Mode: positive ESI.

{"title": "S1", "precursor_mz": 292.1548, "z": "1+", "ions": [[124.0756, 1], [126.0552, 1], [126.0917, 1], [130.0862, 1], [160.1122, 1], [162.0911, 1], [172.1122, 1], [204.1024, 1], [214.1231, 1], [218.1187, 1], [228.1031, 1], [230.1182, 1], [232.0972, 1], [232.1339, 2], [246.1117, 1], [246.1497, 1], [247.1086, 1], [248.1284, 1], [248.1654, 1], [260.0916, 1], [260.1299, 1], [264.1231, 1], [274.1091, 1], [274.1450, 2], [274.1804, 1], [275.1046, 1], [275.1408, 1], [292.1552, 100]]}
The ion is C16H22NO4+. Estimated probability 0.99. tR 42 s.
Assigned peaks: 124.0756 C7H10NO+ loss of C9H12O3; 126.0552 C6H8NO2+ loss of C10H14O2; 126.0917 C7H12NO+ loss of C9H10O3; 130.0862 C6H12NO2+ loss of C10H10O2; 160.1122 C11H14N+ loss of C5H8O4; 162.0911 C10H12NO+ loss of C6H10O3; 172.1122 C12H14N+ loss of C4H8O4; 204.1024 C12H14NO2+ loss of C4H8O2; 214.1231 C14H16NO+ loss of C2H6O3; 218.1187 C13H16NO2+ loss of C3H6O2; 228.1031 C14H14NO2+ loss of C2H8O2; 230.1182 C14H16NO2+ loss of C2H6O2; 232.0972 C13H14NO3+ loss of C3H8O; 232.1339 C14H18NO2+ loss of C2H4O2; 246.1497 C15H20NO2+ loss of CH2O2; 248.1284 C14H18NO3+ loss of C2H4O; 248.1654 C15H22NO2+ loss of CO2; 264.1231 C14H18NO4+ loss of C2H4; 274.1450 C16H20NO3+ loss of H2O; 292.1552 precursor

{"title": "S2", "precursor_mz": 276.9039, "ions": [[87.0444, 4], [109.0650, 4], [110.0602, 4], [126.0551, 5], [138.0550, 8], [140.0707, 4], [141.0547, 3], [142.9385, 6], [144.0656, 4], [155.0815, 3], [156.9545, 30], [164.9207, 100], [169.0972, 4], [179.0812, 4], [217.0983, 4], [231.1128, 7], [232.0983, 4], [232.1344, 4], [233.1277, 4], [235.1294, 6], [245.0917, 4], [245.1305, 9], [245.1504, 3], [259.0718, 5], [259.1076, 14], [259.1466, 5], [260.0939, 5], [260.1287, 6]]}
No confident match or formula. tR 46 s.

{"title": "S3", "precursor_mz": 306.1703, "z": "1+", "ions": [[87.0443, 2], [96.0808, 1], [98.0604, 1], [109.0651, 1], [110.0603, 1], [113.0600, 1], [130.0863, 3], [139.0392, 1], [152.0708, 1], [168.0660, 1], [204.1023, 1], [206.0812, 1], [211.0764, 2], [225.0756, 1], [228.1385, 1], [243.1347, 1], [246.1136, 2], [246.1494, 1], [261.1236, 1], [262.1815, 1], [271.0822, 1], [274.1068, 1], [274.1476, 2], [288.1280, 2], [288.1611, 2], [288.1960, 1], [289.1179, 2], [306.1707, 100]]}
The ion is C17H24NO4+. Estimated probability 0.93. tR 47 s.
Assigned peaks: 87.0443 C4H7O2+; 96.0808 C6H10N+; 98.0604 C5H8NO+; 109.0651 C7H9O+ loss of C10H15NO3; 110.0603 C6H8NO+ loss of C11H16O3; 113.0600 C6H9O2+ loss of C11H15NO2; 130.0863 C6H12NO2+ loss of C11H12O2; 139.0392 C7H7O3+ loss of C10H17NO; 152.0708 C8H10NO2+ loss of C9H14O2; 168.0660 C8H10NO3+ loss of C9H14O; 204.1023 C12H14NO2+ loss of C5H10O2; 206.0812 C11H12NO3+ loss of C6H12O; 211.0764 C14H11O2+ loss of C3H13NO2; 228.1385 C15H18NO+ loss of C2H6O3; 246.1136 C14H16NO3+ loss of C3H8O; 246.1494 C15H20NO2+ loss of C2H4O2; 306.1707 precursor

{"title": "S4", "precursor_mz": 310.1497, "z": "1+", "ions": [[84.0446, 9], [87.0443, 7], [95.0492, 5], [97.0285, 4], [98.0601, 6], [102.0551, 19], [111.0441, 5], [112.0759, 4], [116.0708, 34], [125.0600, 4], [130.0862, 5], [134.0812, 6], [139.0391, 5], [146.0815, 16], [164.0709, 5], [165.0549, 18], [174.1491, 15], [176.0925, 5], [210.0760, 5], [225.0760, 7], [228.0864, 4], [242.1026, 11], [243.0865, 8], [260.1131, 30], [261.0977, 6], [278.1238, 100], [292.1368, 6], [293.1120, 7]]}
The ion is C12H24NO8+. Class: Organooxygen compounds. Estimated probability 1.00. tR 54 s.
Assigned peaks: 84.0446 C4H6NO+; 87.0443 C4H7O2+; 95.0492 C6H7O+; 97.0285 C5H5O2+; 98.0601 C5H8NO+; 102.0551 C4H8NO2+; 111.0441 C6H7O2+ loss of C6H17NO6; 112.0759 C6H10NO+ loss of C6H14O7; 116.0708 C5H10NO2+ loss of C7H14O6; 125.0600 C7H9O2+ loss of C5H15NO6; 130.0862 C6H12NO2+ loss of C6H12O6; 134.0812 C5H12NO3+ loss of C7H12O5; 139.0391 C7H7O3+ loss of C5H17NO5; 146.0815 C6H12NO3+ loss of C6H12O5; 164.0709 C9H10NO2+ loss of C3H14O6; 165.0549 C9H9O3+ loss of C3H15NO5; 174.1491 C9H20NO2+ loss of C3H4O6; 176.0925 C7H14NO4+ loss of C5H10O4; 210.0760 C10H12NO4+ loss of C2H12O4; 225.0760 C11H13O5+ loss of CH11NO3; 228.0864 C10H14NO5+ loss of C2H10O3; 242.1026 C11H16NO5+ loss of CH8O3; 243.0865 C11H15O6+ loss of CH9NO2; 260.1131 C11H18NO6+ loss of CH6O2; 261.0977 C11H17O7+ loss of CH7NO; 278.1238 C11H20NO7+ loss of CH4O

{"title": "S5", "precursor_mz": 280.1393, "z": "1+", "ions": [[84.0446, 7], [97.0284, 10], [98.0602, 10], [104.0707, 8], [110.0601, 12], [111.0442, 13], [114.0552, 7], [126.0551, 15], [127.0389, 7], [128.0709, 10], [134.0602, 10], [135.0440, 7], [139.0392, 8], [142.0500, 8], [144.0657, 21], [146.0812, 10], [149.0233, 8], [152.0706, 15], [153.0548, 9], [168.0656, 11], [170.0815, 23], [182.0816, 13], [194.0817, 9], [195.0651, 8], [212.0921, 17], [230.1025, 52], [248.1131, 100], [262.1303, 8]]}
Ion C11H22NO7+, likely [M+H]+ of C11H21NO7; structure open. Class: Organooxygen compounds. Estimated probability 0.97. tR 56 s.
Assigned peaks: 84.0446 C4H6NO+ loss of C7H16O6; 97.0284 C5H5O2+ loss of C6H17NO5; 98.0602 C5H8NO+ loss of C6H14O6; 104.0707 C4H10NO2+ loss of C7H12O5; 110.0601 C6H8NO+ loss of C5H14O6; 111.0442 C6H7O2+ loss of C5H15NO5; 114.0552 C5H8NO2+ loss of C6H14O5; 126.0551 C6H8NO2+ loss of C5H14O5; 127.0389 C6H7O3+ loss of C5H15NO4; 128.0709 C6H10NO2+ loss of C5H12O5; 134.0602 C8H8NO+ loss of C3H14O6; 135.0440 C8H7O2+ loss of C3H15NO5; 139.0392 C7H7O3+ loss of C4H15NO4; 142.0500 C6H8NO3+ loss of C5H14O4; 144.0657 C6H10NO3+ loss of C5H12O4; 146.0812 C6H12NO3+ loss of C5H10O4; 149.0233 C8H5O3+ loss of C3H17NO4; 152.0706 C8H10NO2+ loss of C3H12O5; 153.0548 C8H9O3+ loss of C3H13NO4; 168.0656 C8H10NO3+ loss of C3H12O4; 170.0815 C8H12NO3+ loss of C3H10O4; 182.0816 C9H12NO3+ loss of C2H10O4; 194.0817 C10H12NO3+ loss of CH10O4; 195.0651 C10H11O4+ loss of CH11NO3; 212.0921 C10H14NO4+ loss of CH8O3; 230.1025 C10H16NO5+ loss of CH6O2; 248.1131 C10H18NO6+ loss of CH4O

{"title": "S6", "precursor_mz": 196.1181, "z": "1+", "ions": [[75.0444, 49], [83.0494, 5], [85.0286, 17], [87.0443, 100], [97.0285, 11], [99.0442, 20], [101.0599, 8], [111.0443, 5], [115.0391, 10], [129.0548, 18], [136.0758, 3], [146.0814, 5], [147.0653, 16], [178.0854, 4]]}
The ion is C7H18NO5+. Class: Organooxygen compounds. Estimated probability 1.00. tR 58 s.
Assigned peaks: 75.0444 C3H7O2+ loss of C4H11NO3; 83.0494 C5H7O+ loss of C2H11NO4; 85.0286 C4H5O2+ loss of C3H13NO3; 87.0443 C4H7O2+ loss of C3H11NO3; 97.0285 C5H5O2+ loss of C2H13NO3; 99.0442 C5H7O2+ loss of C2H11NO3; 101.0599 C5H9O2+ loss of C2H9NO3; 111.0443 C6H7O2+ loss of CH11NO3; 115.0391 C5H7O3+ loss of C2H11NO2; 129.0548 C6H9O3+ loss of CH9NO2; 147.0653 C6H11O4+ loss of CH7NO

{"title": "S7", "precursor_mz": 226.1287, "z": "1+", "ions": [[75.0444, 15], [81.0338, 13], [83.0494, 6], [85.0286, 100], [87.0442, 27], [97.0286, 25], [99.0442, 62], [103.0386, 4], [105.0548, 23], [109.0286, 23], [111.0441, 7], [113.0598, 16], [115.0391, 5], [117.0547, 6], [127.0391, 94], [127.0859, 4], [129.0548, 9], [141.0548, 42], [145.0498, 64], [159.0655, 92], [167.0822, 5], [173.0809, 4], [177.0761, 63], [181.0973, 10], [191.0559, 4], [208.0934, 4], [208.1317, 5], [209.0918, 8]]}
Ion C8H20NO6+, likely [M+NH4]+ of C8H16O6; structure open. Class: Organooxygen compounds. Estimated probability 1.00. tR 59 s.
Assigned peaks: 75.0444 C3H7O2+ loss of C5H13NO4; 81.0338 C5H5O+ loss of C3H15NO5; 83.0494 C5H7O+ loss of C3H13NO5; 85.0286 C4H5O2+ loss of C4H15NO4; 87.0442 C4H7O2+ loss of C4H13NO4; 97.0286 C5H5O2+ loss of C3H15NO4; 99.0442 C5H7O2+ loss of C3H13NO4; 105.0548 C4H9O3+ loss of C4H11NO3; 109.0286 C6H5O2+ loss of C2H15NO4; 111.0441 C6H7O2+ loss of C2H13NO4; 113.0598 C6H9O2+ loss of C2H11NO4; 115.0391 C5H7O3+ loss of C3H13NO3; 117.0547 C5H9O3+ loss of C3H11NO3; 127.0391 C6H7O3+ loss of C2H13NO3; 129.0548 C6H9O3+ loss of C2H11NO3; 141.0548 C7H9O3+ loss of CH11NO3; 145.0498 C6H9O4+ loss of C2H11NO2; 159.0655 C7H11O4+ loss of CH9NO2; 173.0809 C8H13O4+ loss of 2 H2O + NH3; 177.0761 C7H13O5+ loss of CH7NO

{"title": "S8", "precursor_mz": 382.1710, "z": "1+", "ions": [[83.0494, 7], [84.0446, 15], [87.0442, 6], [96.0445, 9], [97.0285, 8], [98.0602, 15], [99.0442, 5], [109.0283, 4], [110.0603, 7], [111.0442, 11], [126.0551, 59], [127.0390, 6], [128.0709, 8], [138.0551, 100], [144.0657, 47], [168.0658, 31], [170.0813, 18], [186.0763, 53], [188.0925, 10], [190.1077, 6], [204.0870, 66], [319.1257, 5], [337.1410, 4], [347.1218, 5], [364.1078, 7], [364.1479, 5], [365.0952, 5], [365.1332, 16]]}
Ion C15H28NO10+, likely [M+H]+ of C15H27NO10; structure open. Class: Organooxygen compounds. Estimated probability 0.97. tR 59 s.
Assigned peaks: 83.0494 C5H7O+; 84.0446 C4H6NO+; 87.0442 C4H7O2+; 96.0445 C5H6NO+; 97.0285 C5H5O2+; 98.0602 C5H8NO+; 99.0442 C5H7O2+; 109.0283 C6H5O2+; 110.0603 C6H8NO+; 111.0442 C6H7O2+; 126.0551 C6H8NO2+; 127.0390 C6H7O3+; 128.0709 C6H10NO2+; 138.0551 C7H8NO2+; 144.0657 C6H10NO3+; 168.0658 C8H10NO3+; 170.0813 C8H12NO3+; 186.0763 C8H12NO4+ loss of C7H16O6; 188.0925 C8H14NO4+ loss of C7H14O6; 190.1077 C8H16NO4+ loss of C7H12O6; 204.0870 C8H14NO5+ loss of C7H14O5

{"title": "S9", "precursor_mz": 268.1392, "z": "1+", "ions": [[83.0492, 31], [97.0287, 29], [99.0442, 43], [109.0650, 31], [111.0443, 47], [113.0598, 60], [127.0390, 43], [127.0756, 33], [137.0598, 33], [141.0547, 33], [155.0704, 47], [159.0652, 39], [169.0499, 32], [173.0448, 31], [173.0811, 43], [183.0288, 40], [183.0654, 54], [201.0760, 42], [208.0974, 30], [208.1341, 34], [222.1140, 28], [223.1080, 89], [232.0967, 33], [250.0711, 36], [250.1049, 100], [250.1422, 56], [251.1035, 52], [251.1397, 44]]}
The ion is C10H22NO7+. This ion alone may not settle the call. Estimated probability 0.98. tR 60 s.
Assigned peaks: 83.0492 C5H7O+ loss of C5H15NO6; 97.0287 C5H5O2+ loss of C5H17NO5; 99.0442 C5H7O2+ loss of C5H15NO5; 109.0650 C7H9O+ loss of C3H13NO6; 111.0443 C6H7O2+ loss of C4H15NO5; 113.0598 C6H9O2+ loss of C4H13NO5; 127.0390 C6H7O3+ loss of C4H15NO4; 127.0756 C7H11O2+ loss of C3H11NO5; 137.0598 C8H9O2+ loss of C2H13NO5; 141.0547 C7H9O3+ loss of C3H13NO4; 155.0704 C8H11O3+ loss of C2H11NO4; 159.0652 C7H11O4+ loss of C3H11NO3; 169.0499 C8H9O4+ loss of C2H13NO3; 173.0448 C7H9O5+ loss of C3H13NO2; 173.0811 C8H13O4+ loss of C2H9NO3; 183.0654 C9H11O4+ loss of CH11NO3; 201.0760 C9H13O5+ loss of CH9NO2

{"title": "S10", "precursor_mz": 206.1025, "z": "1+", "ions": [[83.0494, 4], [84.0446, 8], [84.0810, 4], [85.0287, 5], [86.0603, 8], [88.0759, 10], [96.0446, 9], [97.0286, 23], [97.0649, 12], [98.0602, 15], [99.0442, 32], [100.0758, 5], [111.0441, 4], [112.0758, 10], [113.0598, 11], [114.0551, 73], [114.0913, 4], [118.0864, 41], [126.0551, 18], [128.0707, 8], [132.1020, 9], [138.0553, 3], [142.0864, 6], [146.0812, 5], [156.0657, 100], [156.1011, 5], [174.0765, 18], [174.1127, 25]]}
The ion is C8H16NO5+. Estimated probability 1.00. tR 62 s.
Assigned peaks: 84.0446 C4H6NO+ loss of C4H10O4; 85.0287 C4H5O2+ loss of C4H11NO3; 86.0603 C4H8NO+ loss of C4H8O4; 88.0759 C4H10NO+ loss of C4H6O4; 96.0446 C5H6NO+ loss of C3H10O4; 97.0286 C5H5O2+ loss of C3H11NO3; 97.0649 C6H9O+ loss of C2H7NO4; 98.0602 C5H8NO+ loss of C3H8O4; 99.0442 C5H7O2+ loss of C3H9NO3; 100.0758 C5H10NO+ loss of C3H6O4; 111.0441 C6H7O2+ loss of C2H9NO3; 112.0758 C6H10NO+ loss of C2H6O4; 113.0598 C6H9O2+ loss of C2H7NO3; 114.0551 C5H8NO2+ loss of C3H8O3; 114.0913 C6H12NO+ loss of C2H4O4; 118.0864 C5H12NO2+ loss of C3H4O3; 126.0551 C6H8NO2+ loss of C2H8O3; 128.0707 C6H10NO2+ loss of C2H6O3; 132.1020 C6H14NO2+ loss of C2H2O3; 142.0864 C7H12NO2+ loss of CH2O2 + H2O; 146.0812 C6H12NO3+ loss of C2H4O2; 156.0657 C7H10NO3+ loss of CH6O2; 174.0765 C7H12NO4+ loss of CH4O

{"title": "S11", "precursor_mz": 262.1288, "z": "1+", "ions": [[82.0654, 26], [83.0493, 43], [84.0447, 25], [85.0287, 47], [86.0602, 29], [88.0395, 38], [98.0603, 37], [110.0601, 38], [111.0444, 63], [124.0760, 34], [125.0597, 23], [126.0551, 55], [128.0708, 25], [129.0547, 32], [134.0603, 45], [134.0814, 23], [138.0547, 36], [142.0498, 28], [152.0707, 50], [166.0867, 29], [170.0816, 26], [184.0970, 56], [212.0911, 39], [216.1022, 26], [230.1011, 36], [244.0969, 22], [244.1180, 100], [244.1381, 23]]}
The ion is C11H20NO6+. Estimated probability 1.00. tR 62 s.
Assigned peaks: 82.0654 C5H8N+ loss of C6H12O6; 83.0493 C5H7O+ loss of C6H13NO5; 84.0447 C4H6NO+ loss of C7H14O5; 85.0287 C4H5O2+ loss of C7H15NO4; 86.0602 C4H8NO+ loss of C7H12O5; 88.0395 C3H6NO2+ loss of C8H14O4; 98.0603 C5H8NO+ loss of C6H12O5; 110.0601 C6H8NO+ loss of C5H12O5; 111.0444 C6H7O2+ loss of C5H13NO4; 124.0760 C7H10NO+ loss of C4H10O5; 125.0597 C7H9O2+ loss of C4H11NO4; 126.0551 C6H8NO2+ loss of C5H12O4; 128.0708 C6H10NO2+ loss of C5H10O4; 129.0547 C6H9O3+ loss of C5H11NO3; 134.0603 C8H8NO+ loss of C3H12O5; 134.0814 C5H12NO3+ loss of C6H8O3; 138.0547 C7H8NO2+ loss of C4H12O4; 142.0498 C6H8NO3+ loss of C5H12O3; 152.0707 C8H10NO2+ loss of C3H10O4; 166.0867 C9H12NO2+ loss of C2H8O4; 170.0816 C8H12NO3+ loss of C3H8O3; 184.0970 C9H14NO3+ loss of C2H6O3; 212.0911 C10H14NO4+ loss of CH6O2; 244.1180 C11H18NO5+ loss of H2O

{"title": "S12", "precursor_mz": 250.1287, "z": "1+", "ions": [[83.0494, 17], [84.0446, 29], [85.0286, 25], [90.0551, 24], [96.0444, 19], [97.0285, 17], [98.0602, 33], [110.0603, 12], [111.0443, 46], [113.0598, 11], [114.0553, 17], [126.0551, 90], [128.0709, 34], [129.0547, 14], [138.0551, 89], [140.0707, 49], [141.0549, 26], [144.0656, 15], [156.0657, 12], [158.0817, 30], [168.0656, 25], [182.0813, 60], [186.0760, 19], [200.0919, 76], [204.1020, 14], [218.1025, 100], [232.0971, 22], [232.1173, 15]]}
Ion C10H20NO6+, likely [M+H]+ of C10H19NO6; structure open. Class: Organooxygen compounds. Estimated probability 0.92. tR 64 s.
Assigned peaks: 83.0494 C5H7O+ loss of C5H13NO5; 84.0446 C4H6NO+ loss of C6H14O5; 85.0286 C4H5O2+ loss of C6H15NO4; 90.0551 C3H8NO2+ loss of C7H12O4; 96.0444 C5H6NO+ loss of C5H14O5; 97.0285 C5H5O2+ loss of C5H15NO4; 98.0602 C5H8NO+ loss of C5H12O5; 110.0603 C6H8NO+ loss of C4H12O5; 111.0443 C6H7O2+ loss of C4H13NO4; 113.0598 C6H9O2+ loss of C4H11NO4; 114.0553 C5H8NO2+ loss of C5H12O4; 126.0551 C6H8NO2+ loss of C4H12O4; 128.0709 C6H10NO2+ loss of C4H10O4; 129.0547 C6H9O3+ loss of C4H11NO3; 138.0551 C7H8NO2+ loss of C3H12O4; 140.0707 C7H10NO2+ loss of C3H10O4; 141.0549 C7H9O3+ loss of C3H11NO3; 144.0656 C6H10NO3+ loss of C4H10O3; 156.0657 C7H10NO3+ loss of C3H10O3; 158.0817 C7H12NO3+ loss of C3H8O3; 168.0656 C8H10NO3+ loss of C2H10O3; 182.0813 C9H12NO3+ loss of CH8O3; 186.0760 C8H12NO4+ loss of C2H8O2; 200.0919 C9H14NO4+ loss of CH6O2; 218.1025 C9H16NO5+ loss of CH4O; 232.1173 C10H18NO5+ loss of H2O

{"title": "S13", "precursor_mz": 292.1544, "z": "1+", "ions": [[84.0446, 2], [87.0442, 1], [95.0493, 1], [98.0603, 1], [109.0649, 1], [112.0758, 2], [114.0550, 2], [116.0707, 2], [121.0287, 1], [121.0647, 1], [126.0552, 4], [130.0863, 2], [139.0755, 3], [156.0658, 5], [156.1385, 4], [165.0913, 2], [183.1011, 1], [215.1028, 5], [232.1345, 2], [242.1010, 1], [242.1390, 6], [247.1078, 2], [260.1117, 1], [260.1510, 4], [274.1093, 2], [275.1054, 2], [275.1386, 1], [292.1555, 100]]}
The ion is C16H22NO4+. Estimated probability 0.99. tR 67 s.
Assigned peaks: 84.0446 C4H6NO+; 87.0442 C4H7O2+; 95.0493 C6H7O+ loss of C10H15NO3; 98.0603 C5H8NO+ loss of C11H14O3; 109.0649 C7H9O+ loss of C9H13NO3; 112.0758 C6H10NO+ loss of C10H12O3; 114.0550 C5H8NO2+ loss of C11H14O2; 116.0707 C5H10NO2+ loss of C11H12O2; 121.0287 C7H5O2+ loss of C9H17NO2; 121.0647 C8H9O+ loss of C8H13NO3; 126.0552 C6H8NO2+ loss of C10H14O2; 130.0863 C6H12NO2+ loss of C10H10O2; 139.0755 C8H11O2+ loss of C8H11NO2; 156.0658 C7H10NO3+ loss of C9H12O; 156.1385 C9H18NO+ loss of C7H4O3; 165.0913 C10H13O2+ loss of C6H9NO2; 183.1011 C10H15O3+ loss of C6H7NO; 242.1390 C12H20NO4+ loss of C4H2; 292.1555 precursor

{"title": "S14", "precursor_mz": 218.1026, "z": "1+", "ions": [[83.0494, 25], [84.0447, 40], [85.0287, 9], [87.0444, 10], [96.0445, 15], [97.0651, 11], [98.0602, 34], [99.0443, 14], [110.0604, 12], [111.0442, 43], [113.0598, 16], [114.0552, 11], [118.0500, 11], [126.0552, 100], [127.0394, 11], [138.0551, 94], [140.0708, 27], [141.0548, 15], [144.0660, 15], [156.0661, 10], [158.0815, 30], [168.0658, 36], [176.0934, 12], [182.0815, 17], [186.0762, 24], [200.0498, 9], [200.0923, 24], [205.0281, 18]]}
The ion is C9H16NO5+. Estimated probability 1.00. tR 76 s.
Assigned peaks: 83.0494 C5H7O+ loss of C4H9NO4; 84.0447 C4H6NO+ loss of C5H10O4; 85.0287 C4H5O2+ loss of C5H11NO3; 87.0444 C4H7O2+ loss of C5H9NO3; 96.0445 C5H6NO+ loss of C4H10O4; 97.0651 C6H9O+ loss of C3H7NO4; 98.0602 C5H8NO+ loss of C4H8O4; 99.0443 C5H7O2+ loss of C4H9NO3; 110.0604 C6H8NO+ loss of C3H8O4; 111.0442 C6H7O2+ loss of C3H9NO3; 113.0598 C6H9O2+ loss of C3H7NO3; 114.0552 C5H8NO2+ loss of C4H8O3; 118.0500 C4H8NO3+ loss of C5H8O2; 126.0552 C6H8NO2+ loss of C3H8O3; 127.0394 C6H7O3+ loss of C3H9NO2; 138.0551 C7H8NO2+ loss of C2H8O3; 140.0708 C7H10NO2+ loss of C2H6O3; 141.0548 C7H9O3+ loss of C2H7NO2; 144.0660 C6H10NO3+ loss of C3H6O2; 156.0661 C7H10NO3+ loss of C2H6O2; 158.0815 C7H12NO3+ loss of C2H4O2; 168.0658 C8H10NO3+ loss of CH6O2; 182.0815 C9H12NO3+ loss of 2 H2O; 186.0762 C8H12NO4+ loss of CH4O; 200.0923 C9H14NO4+ loss of H2O

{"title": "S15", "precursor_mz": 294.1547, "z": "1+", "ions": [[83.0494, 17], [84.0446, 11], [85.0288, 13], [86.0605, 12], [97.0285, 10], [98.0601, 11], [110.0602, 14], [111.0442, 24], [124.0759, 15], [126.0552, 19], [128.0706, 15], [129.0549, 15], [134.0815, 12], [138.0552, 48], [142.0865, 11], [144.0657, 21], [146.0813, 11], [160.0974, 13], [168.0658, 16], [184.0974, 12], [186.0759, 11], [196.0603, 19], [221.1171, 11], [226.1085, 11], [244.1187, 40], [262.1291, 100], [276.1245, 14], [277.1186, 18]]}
Ion C12H24NO7+, likely [M+H]+ of C12H23NO7; structure open. Class: Organooxygen compounds. Estimated probability 0.94. tR 77 s.
Assigned peaks: 83.0494 C5H7O+; 84.0446 C4H6NO+; 85.0288 C4H5O2+; 86.0605 C4H8NO+; 97.0285 C5H5O2+ loss of C7H19NO5; 98.0601 C5H8NO+ loss of C7H16O6; 110.0602 C6H8NO+ loss of C6H16O6; 111.0442 C6H7O2+ loss of C6H17NO5; 124.0759 C7H10NO+ loss of C5H14O6; 126.0552 C6H8NO2+ loss of C6H16O5; 128.0706 C6H10NO2+ loss of C6H14O5; 129.0549 C6H9O3+ loss of C6H15NO4; 134.0815 C5H12NO3+ loss of C7H12O4; 138.0552 C7H8NO2+ loss of C5H16O5; 142.0865 C7H12NO2+ loss of C5H12O5; 144.0657 C6H10NO3+ loss of C6H14O4; 146.0813 C6H12NO3+ loss of C6H12O4; 160.0974 C7H14NO3+ loss of C5H10O4; 184.0974 C9H14NO3+ loss of C3H10O4; 196.0603 C9H10NO4+ loss of C3H14O3; 226.1085 C11H16NO4+ loss of CH8O3; 244.1187 C11H18NO5+ loss of CH6O2; 262.1291 C11H20NO6+ loss of CH4O

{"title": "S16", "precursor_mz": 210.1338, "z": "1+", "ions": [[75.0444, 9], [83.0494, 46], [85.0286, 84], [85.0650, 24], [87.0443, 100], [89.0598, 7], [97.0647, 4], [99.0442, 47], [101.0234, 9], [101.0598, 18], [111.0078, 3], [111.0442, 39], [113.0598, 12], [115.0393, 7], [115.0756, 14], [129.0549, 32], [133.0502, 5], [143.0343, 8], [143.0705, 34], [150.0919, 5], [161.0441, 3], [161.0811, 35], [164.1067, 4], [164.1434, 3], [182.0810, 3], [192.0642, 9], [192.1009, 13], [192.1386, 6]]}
Ion C8H20NO5+, likely [M+NH4]+ of C8H16O5; structure open. Class: Organooxygen compounds. Estimated probability 0.98. tR 78 s.
Assigned peaks: 75.0444 C3H7O2+ loss of C5H13NO3; 83.0494 C5H7O+ loss of C3H13NO4; 85.0286 C4H5O2+ loss of C4H15NO3; 85.0650 C5H9O+ loss of C3H11NO4; 87.0443 C4H7O2+ loss of C4H13NO3; 89.0598 C4H9O2+ loss of C4H11NO3; 97.0647 C6H9O+ loss of C2H11NO4; 99.0442 C5H7O2+ loss of C3H13NO3; 101.0234 C4H5O3+ loss of C4H15NO2; 101.0598 C5H9O2+ loss of C3H11NO3; 111.0442 C6H7O2+ loss of C2H13NO3; 113.0598 C6H9O2+ loss of C2H11NO3; 115.0393 C5H7O3+ loss of C3H13NO2; 115.0756 C6H11O2+ loss of C2H9NO3; 129.0549 C6H9O3+ loss of C2H11NO2; 133.0502 C5H9O4+ loss of C3H11NO; 143.0705 C7H11O3+ loss of CH9NO2; 161.0811 C7H13O4+ loss of CH7NO

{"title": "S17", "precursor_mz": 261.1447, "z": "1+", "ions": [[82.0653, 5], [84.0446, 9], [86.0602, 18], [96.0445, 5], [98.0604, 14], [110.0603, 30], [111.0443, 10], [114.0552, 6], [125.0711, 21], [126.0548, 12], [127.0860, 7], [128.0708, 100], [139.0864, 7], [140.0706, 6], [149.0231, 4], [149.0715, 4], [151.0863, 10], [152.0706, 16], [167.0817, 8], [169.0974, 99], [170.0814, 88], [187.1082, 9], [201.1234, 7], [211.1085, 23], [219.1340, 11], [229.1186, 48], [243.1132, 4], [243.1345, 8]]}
Ion C11H21N2O5+, likely [M+H]+ of C11H20N2O5; structure open. Estimated probability 0.98. tR 78 s.
Assigned peaks: 82.0653 C5H8N+ loss of C6H13NO5; 84.0446 C4H6NO+ loss of C7H15NO4; 86.0602 C4H8NO+ loss of C7H13NO4; 96.0445 C5H6NO+ loss of C6H15NO4; 98.0604 C5H8NO+ loss of C6H13NO4; 110.0603 C6H8NO+ loss of C5H13NO4; 111.0443 C6H7O2+ loss of C5H14N2O3; 114.0552 C5H8NO2+ loss of C6H13NO3; 125.0711 C6H9N2O+ loss of C5H12O4; 126.0548 C6H8NO2+ loss of C5H13NO3; 127.0860 C6H11N2O+ loss of C5H10O4; 128.0708 C6H10NO2+ loss of C5H11NO3; 139.0864 C7H11N2O+ loss of C4H10O4; 140.0706 C7H10NO2+ loss of C4H11NO3; 151.0863 C8H11N2O+ loss of C3H10O4; 152.0706 C8H10NO2+ loss of C3H11NO3; 167.0817 C8H11N2O2+ loss of C3H10O3; 169.0974 C8H13N2O2+ loss of C3H8O3; 170.0814 C8H12NO3+ loss of C3H9NO2; 187.1082 C8H15N2O3+ loss of C3H6O2; 201.1234 C9H17N2O3+ loss of C2H4O2; 211.1085 C10H15N2O3+ loss of CH6O2; 219.1340 C9H19N2O4+ loss of C2H2O; 229.1186 C10H17N2O4+ loss of CH4O; 243.1345 C11H19N2O4+ loss of H2O

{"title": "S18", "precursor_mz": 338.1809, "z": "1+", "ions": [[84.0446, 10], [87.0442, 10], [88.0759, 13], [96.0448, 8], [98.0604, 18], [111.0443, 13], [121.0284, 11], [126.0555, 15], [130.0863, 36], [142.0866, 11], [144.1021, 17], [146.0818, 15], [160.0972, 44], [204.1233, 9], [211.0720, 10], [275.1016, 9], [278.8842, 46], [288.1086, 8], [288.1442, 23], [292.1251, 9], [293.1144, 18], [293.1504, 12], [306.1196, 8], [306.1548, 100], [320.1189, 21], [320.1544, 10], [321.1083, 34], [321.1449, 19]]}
Ion C14H28NO8+, likely [M+H]+ of C14H27NO8; structure open. Class: Organooxygen compounds. Estimated probability 0.91. tR 81 s.
Assigned peaks: 84.0446 C4H6NO+; 87.0442 C4H7O2+; 88.0759 C4H10NO+; 96.0448 C5H6NO+; 98.0604 C5H8NO+; 111.0443 C6H7O2+; 121.0284 C7H5O2+; 126.0555 C6H8NO2+; 130.0863 C6H12NO2+; 142.0866 C7H12NO2+ loss of C7H16O6; 144.1021 C7H14NO2+ loss of C7H14O6; 146.0818 C6H12NO3+ loss of C8H16O5; 160.0972 C7H14NO3+ loss of C7H14O5; 204.1233 C9H18NO4+ loss of C5H10O4; 288.1442 C13H22NO6+ loss of CH6O2; 306.1548 C13H24NO7+ loss of CH4O

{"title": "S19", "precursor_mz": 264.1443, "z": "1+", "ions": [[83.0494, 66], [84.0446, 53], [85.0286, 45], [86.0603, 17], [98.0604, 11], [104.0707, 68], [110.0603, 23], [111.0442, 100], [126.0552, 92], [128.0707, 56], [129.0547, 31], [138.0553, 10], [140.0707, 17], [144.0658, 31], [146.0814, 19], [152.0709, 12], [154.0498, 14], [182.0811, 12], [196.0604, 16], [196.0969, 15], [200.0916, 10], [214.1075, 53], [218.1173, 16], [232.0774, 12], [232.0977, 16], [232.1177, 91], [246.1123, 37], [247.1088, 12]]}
Ion C11H22NO6+, likely [M+H]+ of C11H21NO6; structure open. Class: Organooxygen compounds. Estimated probability 0.98. tR 83 s.
Assigned peaks: 83.0494 C5H7O+ loss of C6H15NO5; 84.0446 C4H6NO+ loss of C7H16O5; 85.0286 C4H5O2+ loss of C7H17NO4; 86.0603 C4H8NO+ loss of C7H14O5; 98.0604 C5H8NO+ loss of C6H14O5; 104.0707 C4H10NO2+ loss of C7H12O4; 110.0603 C6H8NO+ loss of C5H14O5; 111.0442 C6H7O2+ loss of C5H15NO4; 126.0552 C6H8NO2+ loss of C5H14O4; 128.0707 C6H10NO2+ loss of C5H12O4; 129.0547 C6H9O3+ loss of C5H13NO3; 138.0553 C7H8NO2+ loss of C4H14O4; 140.0707 C7H10NO2+ loss of C4H12O4; 144.0658 C6H10NO3+ loss of C5H12O3; 146.0814 C6H12NO3+ loss of C5H10O3; 152.0709 C8H10NO2+ loss of C3H12O4; 182.0811 C9H12NO3+ loss of C2H10O3; 196.0969 C10H14NO3+ loss of CH8O3; 200.0916 C9H14NO4+ loss of C2H8O2; 214.1075 C10H16NO4+ loss of CH6O2; 232.1177 C10H18NO5+ loss of CH4O

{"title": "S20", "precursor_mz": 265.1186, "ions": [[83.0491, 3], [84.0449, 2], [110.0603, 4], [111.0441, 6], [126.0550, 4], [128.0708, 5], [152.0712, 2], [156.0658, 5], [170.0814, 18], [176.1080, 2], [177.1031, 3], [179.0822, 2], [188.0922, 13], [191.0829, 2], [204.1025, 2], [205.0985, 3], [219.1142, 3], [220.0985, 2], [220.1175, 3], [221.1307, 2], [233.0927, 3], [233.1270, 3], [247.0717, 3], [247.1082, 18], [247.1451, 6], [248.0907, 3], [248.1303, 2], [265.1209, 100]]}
No confident match or formula. tR 105 s.

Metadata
Source given for the study: Ocean Environmental Samples
Instrument: Q Exactive
Study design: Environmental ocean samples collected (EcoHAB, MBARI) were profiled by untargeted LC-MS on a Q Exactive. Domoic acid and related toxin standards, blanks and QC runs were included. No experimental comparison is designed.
Sample metadata: method: Q Exactive
Dataset: 220420 EcoHABMBARI0421 EnvMetabOrbi
Keywords: Ocean
